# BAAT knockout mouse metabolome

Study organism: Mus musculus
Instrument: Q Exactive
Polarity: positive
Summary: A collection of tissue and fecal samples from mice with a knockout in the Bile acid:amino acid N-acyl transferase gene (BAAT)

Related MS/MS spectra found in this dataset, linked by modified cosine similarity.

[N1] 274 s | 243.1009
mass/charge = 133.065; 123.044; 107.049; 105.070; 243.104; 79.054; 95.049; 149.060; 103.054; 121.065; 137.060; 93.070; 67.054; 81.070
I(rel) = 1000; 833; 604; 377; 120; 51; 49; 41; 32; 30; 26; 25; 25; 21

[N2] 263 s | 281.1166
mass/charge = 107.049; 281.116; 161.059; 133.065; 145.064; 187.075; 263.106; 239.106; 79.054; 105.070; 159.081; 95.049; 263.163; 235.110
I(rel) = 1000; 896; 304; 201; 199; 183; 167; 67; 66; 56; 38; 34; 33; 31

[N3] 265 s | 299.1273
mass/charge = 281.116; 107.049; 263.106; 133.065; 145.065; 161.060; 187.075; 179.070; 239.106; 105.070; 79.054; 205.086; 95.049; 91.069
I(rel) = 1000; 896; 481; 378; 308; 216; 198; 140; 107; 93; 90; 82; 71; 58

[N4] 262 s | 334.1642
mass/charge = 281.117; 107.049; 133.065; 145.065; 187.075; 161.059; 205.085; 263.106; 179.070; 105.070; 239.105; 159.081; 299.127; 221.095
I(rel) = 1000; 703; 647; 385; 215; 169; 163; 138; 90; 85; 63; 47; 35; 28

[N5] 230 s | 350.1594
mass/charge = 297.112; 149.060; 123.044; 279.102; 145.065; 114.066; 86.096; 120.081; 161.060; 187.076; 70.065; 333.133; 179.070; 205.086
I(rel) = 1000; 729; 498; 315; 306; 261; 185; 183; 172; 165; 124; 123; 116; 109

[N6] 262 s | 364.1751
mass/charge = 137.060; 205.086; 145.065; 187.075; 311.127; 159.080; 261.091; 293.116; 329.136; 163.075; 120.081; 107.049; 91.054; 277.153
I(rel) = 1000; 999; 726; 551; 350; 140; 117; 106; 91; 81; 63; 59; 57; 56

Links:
N2 - N1: 38.016 (+C3H2)
N3 - N2: 18.011 (+H2O)
N4 - N2: 53.048 (+H7NO2)
N5 - N4: 15.995 (+O)
N6 - N4: 30.011 (+CH2O)

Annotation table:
N1: [M+H]+ of Equol (C15H14O3); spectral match. Oc1ccc(C2COc3cc(O)ccc3C2)cc1. Belongs to Isoflavonoids.
N2: Ion formula C18H17O3+; adduct and structure open. Confidence 1.00. May be an in-source fragment of N4.
N3: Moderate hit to Enterolactone, c1ccc(O)cc1CC1C(=O)OCC1Cc1cccc(O)c1; C18H18O4 as [M+H]+. The formula is firmer than the structure. Class: Furanoid lignans.
N4: Ion C18H24NO5+, likely [M+NH4]+ of C18H20O5; structure open. Confidence 0.99.
N5: Ion formula C18H24NO6+; adduct and structure open.
N6: Ion formula C19H26NO6+; adduct and structure open. Confidence 1.00.
